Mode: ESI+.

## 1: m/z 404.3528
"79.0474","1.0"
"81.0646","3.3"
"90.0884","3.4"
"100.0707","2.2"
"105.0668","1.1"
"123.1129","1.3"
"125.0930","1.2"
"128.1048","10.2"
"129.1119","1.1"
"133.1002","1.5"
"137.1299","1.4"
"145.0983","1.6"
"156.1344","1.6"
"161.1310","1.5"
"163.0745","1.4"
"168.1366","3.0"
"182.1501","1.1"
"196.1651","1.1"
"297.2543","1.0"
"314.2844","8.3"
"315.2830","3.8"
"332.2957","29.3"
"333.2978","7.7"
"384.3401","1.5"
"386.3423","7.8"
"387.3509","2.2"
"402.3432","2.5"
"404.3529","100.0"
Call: Ion formula probably C26H46NO2+. RT = 346 s.
Structure candidates for C26H45NO2 [M+H]+, most likely first: 0.16 CC(O)(C1CCCCN1)C1CCC2C3CCC4CC(O)CCC4(C)C3CCC21C | 0.08 CC(CCC(=O)N(C)C)C1CCC2C3CCC4CC(O)CCC4(C)C3CCC12C | 0.76 not listed
Annotated peaks: 404.3529 precursor | 386.3423 C26H44NO+ loss of H2O | 332.2957 C22H38NO+ loss of C4H8O | 314.2844 C22H36N+ loss of C4H10O2 | 168.1366 C10H18NO+ | 163.0745 C10H11O2+ | 161.1310 C12H17+ | 133.1002 C10H13+ | 128.1048 C7H14NO+

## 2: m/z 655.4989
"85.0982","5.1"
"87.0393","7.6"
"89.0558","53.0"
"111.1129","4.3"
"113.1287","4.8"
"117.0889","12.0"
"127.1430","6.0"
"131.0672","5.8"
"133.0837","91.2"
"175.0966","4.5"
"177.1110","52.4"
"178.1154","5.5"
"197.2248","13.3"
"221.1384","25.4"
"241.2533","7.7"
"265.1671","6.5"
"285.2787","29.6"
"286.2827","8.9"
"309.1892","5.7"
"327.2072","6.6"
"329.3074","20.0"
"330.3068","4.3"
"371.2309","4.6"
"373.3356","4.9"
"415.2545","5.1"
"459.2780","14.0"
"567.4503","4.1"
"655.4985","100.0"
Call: Ion C34H71O11+, likely [M+H]+ of C34H70O11; structure open. Class: Organooxygen compounds. RT = 316 s.
Structure candidates for C34H70O11 [M+H]+, most likely first: 0.47 CCCCCCCCCCCCCCOCCOCCOCCOCCOCCOCCOCCOCCOCCOCCO | 0.53 not listed
Annotated peaks: 655.4985 precursor | 567.4503 C30H63O9+ loss of C4H8O2 | 459.2780 C20H43O11+ | 415.2545 C18H39O10+ | 309.1892 C14H29O7+ | 285.2787 C18H37O2+ | 241.2533 C16H33O+ | 221.1384 C10H21O5+ | 197.2248 C14H29+ | 177.1110 C8H17O4+ | 175.0966 C8H15O4+ | 133.0837 C6H13O3+ | 117.0889 C6H13O2+

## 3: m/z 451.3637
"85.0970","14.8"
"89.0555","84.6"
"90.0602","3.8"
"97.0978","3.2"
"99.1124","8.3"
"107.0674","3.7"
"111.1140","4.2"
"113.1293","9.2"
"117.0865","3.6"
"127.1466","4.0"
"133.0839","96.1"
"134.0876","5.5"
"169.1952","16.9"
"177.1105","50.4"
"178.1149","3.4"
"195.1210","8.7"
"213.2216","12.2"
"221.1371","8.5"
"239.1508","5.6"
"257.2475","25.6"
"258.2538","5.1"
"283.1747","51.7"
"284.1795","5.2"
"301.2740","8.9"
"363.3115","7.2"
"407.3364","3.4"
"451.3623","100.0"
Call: Ion C24H51O7+, likely [M+H]+ of C24H50O7; structure open. Class: Organooxygen compounds. RT = 295 s.
Structure candidates for C24H50O7 [M+H]+, most likely first: 0.46 Hexaethylene glycol monododecyl ether, CCCCCCCCCCCCOCCOCCOCCOCCOCCOCCO | 0.54 not listed
Annotated peaks: 451.3623 precursor | 363.3115 C20H43O5+ loss of C4H8O2 | 301.2740 C18H37O3+ | 283.1747 C12H27O7+ | 257.2475 C16H33O2+ | 213.2216 C14H29O+ | 195.1210 C8H19O5+ | 169.1952 C12H25+ | 127.1466 C9H19+

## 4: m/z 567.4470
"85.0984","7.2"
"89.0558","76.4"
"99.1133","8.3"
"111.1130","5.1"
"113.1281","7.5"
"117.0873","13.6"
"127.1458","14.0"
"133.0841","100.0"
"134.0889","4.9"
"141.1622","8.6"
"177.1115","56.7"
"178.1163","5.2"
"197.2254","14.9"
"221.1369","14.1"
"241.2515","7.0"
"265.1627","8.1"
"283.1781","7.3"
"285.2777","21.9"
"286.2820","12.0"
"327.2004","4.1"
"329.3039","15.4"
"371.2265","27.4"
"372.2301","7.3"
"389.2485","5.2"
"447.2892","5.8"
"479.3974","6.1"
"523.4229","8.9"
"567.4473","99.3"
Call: Ion C30H63O9+, likely [M+H]+ of C30H62O9; structure open. Class: Organooxygen compounds. RT = 317 s.
Structure candidates for C30H62O9 [M+H]+, most likely first: 0.49 CCCCCCCCCCCCCCOCCOCCOCCOCCOCCOCCOCCOCCO | 0.51 not listed
Annotated peaks: 567.4473 precursor | 523.4229 C28H59O8+ loss of C2H4O | 371.2265 C16H35O9+ | 329.3039 C20H41O3+ | 327.2004 C14H31O8+ | 285.2777 C18H37O2+ | 265.1627 C12H25O6+ | 241.2515 C16H33O+ | 221.1369 C10H21O5+ | 197.2254 C14H29+ | 177.1115 C8H17O4+ | 141.1622 C10H21+ | 133.0841 C6H13O3+

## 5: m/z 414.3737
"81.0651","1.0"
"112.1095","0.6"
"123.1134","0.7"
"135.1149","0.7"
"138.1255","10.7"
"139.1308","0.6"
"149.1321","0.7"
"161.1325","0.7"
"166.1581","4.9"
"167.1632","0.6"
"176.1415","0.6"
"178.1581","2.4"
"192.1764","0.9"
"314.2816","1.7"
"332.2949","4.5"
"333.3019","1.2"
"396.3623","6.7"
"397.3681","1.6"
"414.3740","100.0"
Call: Ion formula probably C28H48NO+. RT = 398 s.
Structure candidates for C28H47NO [M+H]+, most likely first: 0.10 CC1CCC2(NC1)OC1CC3C4CCC5CC(C)CCC5(C)C4CCC3(C)C1C2C | 0.90 not listed
Annotated peaks: 414.3740 precursor | 396.3623 C28H46N+ loss of H2O | 332.2949 C22H38NO+ loss of C6H10 | 314.2816 C22H36N+ | 178.1581 C12H20N+ | 176.1415 C12H18N+ | 166.1581 C11H20N+ | 161.1325 C12H17+ | 149.1321 C11H17+ | 138.1255 C9H16N+ | 135.1149 C10H15+

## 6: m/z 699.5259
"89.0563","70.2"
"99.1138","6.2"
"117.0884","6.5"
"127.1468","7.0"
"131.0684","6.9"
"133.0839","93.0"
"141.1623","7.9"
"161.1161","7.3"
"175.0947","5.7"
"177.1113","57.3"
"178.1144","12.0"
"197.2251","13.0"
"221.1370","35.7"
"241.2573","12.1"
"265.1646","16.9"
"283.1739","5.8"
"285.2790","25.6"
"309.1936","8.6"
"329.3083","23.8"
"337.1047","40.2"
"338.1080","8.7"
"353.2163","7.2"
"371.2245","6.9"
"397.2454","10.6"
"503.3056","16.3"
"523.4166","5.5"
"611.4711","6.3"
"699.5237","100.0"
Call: Ion C36H75O12+, likely [M+H]+ of C36H74O12; structure open. Class: Organooxygen compounds. RT = 315 s.
Structure candidates for C36H74O12 [M+H]+, most likely first: 0.47 CCCCCCCCCCCCCCOCCOCCOCCOCCOCCOCCOCCOCCOCCOCCOCCO | 0.53 not listed
Annotated peaks: 699.5237 precursor | 611.4711 C32H67O10+ loss of C4H8O2 | 523.4166 C28H59O8+ | 503.3056 C22H47O12+ | 397.2454 C18H37O9+ | 371.2245 C16H35O9+ | 353.2163 C16H33O8+ | 285.2790 C18H37O2+ | 283.1739 C12H27O7+ | 265.1646 C12H25O6+ | 221.1370 C10H21O5+ | 197.2251 C14H29+ | 177.1113 C8H17O4+ | 175.0947 C8H15O4+ | 161.1161 C8H17O3+ | 141.1623 C10H21+ | 133.0839 C6H13O3+ | 131.0684 C6H11O3+ | 127.1468 C9H19+

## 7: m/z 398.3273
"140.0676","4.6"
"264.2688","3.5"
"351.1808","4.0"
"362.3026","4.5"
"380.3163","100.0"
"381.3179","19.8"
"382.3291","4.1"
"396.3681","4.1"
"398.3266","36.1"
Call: Ion formula C23H44NO4+; adduct and structure open. RT = 327 s.
Annotated peaks: 398.3266 precursor | 380.3163 C23H42NO3+ loss of H2O | 362.3026 C23H40NO2+ loss of 2 H2O

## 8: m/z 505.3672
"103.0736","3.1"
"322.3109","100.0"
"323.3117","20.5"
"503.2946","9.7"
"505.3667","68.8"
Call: Ion formula C26H53N2O5S+; adduct and structure open. RT = 265 s.
Structure candidates for C26H52N2O5S [M+H]+, most likely first: 0.46 CCCCCCCCC=CCCCCCCCC(=O)NCCC[N+](C)(C)CC(O)CS(=O)(=O)[O-] | 0.54 not listed
Annotated peaks: 505.3667 precursor | 322.3109 C21H40NO+

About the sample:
Organism or sample type: Homo sapiens
MS platform: maXis
Material: skin
Clinical group: healthy
Dataset: DrugMetabolism
MassIVE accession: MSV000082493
